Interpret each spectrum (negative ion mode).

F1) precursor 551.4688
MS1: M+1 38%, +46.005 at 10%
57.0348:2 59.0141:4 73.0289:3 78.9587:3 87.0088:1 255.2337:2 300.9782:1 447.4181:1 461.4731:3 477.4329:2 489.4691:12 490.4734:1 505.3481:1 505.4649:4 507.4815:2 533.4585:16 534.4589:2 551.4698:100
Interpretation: The ion is C34H63O5-. Confidence 0.99. tR 7.0 min. CE 28.
Annotated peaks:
57.0348 C3H5O-
59.0141 C2H3O2-
73.0289 C3H5O2-
87.0088 C3H3O3-
255.2337 C16H31O2-
461.4731 C32H61O- (loss of C2H2O4)
477.4329 C31H57O3- (loss of C3H6O2)
489.4691 C33H61O2- (loss of CH2O3)
505.4649 C33H61O3- (loss of CH2O2)
533.4585 C34H61O4- (loss of H2O)
551.4698 precursor

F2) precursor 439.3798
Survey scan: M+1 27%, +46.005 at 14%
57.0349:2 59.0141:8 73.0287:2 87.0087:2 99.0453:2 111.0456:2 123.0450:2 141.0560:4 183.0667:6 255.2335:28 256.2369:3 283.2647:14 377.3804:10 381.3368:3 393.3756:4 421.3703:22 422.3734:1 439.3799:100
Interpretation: The ion is C27H51O4-. Confidence 0.99. tR 7.0 min. CE 28.
Annotated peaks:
57.0349 C3H5O-
59.0141 C2H3O2-
73.0287 C3H5O2-
87.0087 C3H3O3-
99.0453 C5H7O2-
111.0456 C6H7O2-
123.0450 C7H7O2-
141.0560 C7H9O3-
255.2335 C16H31O2-
283.2647 C18H35O2-
377.3804 C26H49O- (loss of CH2O3)
381.3368 C24H45O3- (loss of C3H6O)
393.3756 C26H49O2- (loss of CH2O2)
421.3703 C27H49O3- (loss of H2O)
439.3799 precursor

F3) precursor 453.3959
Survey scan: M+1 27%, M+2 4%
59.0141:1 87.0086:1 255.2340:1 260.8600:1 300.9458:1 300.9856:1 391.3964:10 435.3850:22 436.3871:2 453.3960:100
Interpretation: The ion is C28H53O4-. Class: Fatty Acyls. Confidence 1.00. tR 7.2 min. CE 28.
Annotated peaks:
59.0141 C2H3O2-
391.3964 C27H51O- (loss of CH2O3)
435.3850 C28H51O3- (loss of H2O)
453.3960 precursor

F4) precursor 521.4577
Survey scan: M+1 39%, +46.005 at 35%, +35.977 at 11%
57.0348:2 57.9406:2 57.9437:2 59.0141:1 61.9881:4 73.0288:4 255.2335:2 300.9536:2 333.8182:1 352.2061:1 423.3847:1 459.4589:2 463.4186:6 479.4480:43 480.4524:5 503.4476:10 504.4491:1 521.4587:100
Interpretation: The ion is C33H61O4-. Confidence 0.98. tR 7.3 min. CE 28.
Annotated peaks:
57.0348 C3H5O-
73.0288 C3H5O2-
255.2335 C16H31O2-
479.4480 C31H59O3- (loss of C2H2O)
503.4476 C33H59O3- (loss of H2O)
521.4587 precursor

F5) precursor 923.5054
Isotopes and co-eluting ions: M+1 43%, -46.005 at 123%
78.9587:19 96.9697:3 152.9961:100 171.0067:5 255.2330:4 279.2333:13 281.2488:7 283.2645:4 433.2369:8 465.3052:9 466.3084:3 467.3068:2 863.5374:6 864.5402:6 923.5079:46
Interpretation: The ion is C45H81O15P2-. Class: Glycerophospholipids. Confidence 1.00. tR 7.2 min. CE 28.
Annotated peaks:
78.9587 O3P-
152.9961 C3H6O5P-
171.0067 C3H8O6P-
279.2333 C18H31O2-
281.2488 C18H33O2-
283.2645 C18H35O2-
433.2369 C21H38O7P-
923.5079 precursor

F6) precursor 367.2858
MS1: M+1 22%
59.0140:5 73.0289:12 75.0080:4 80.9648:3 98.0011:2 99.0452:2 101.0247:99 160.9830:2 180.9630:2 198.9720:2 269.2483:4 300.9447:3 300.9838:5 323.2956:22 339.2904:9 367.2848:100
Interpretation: Likely formula C22H40O4 ([M-H]-, ion C22H39O4-). Confidence 0.97. tR 7.2 min. CE 28.
Annotated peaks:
59.0140 C2H3O2-
73.0289 C3H5O2-
75.0080 C2H3O3-
101.0247 C4H5O3-
323.2956 C21H39O2- (loss of CO2)
339.2904 C21H39O3- (loss of CO)
367.2848 precursor

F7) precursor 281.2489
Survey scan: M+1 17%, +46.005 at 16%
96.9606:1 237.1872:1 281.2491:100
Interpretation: The ion is C18H33O2-. Confidence 1.00. tR 7.2 min. CE 28.
Annotated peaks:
237.1872 C15H25O2- (loss of C3H8)
281.2491 precursor

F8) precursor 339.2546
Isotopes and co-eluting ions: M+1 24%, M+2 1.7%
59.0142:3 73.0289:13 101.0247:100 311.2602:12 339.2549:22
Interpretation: The ion is C20H35O4-. Confidence 0.97. tR 7.1 min. CE 28.
Annotated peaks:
73.0289 C3H5O2-
101.0247 C4H5O3-
311.2602 C19H35O3- (loss of CO)
339.2549 precursor

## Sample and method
Species: Mus musculus
Acquired on: Thermo Q Exactive HF hybrid Orbitrap
Sample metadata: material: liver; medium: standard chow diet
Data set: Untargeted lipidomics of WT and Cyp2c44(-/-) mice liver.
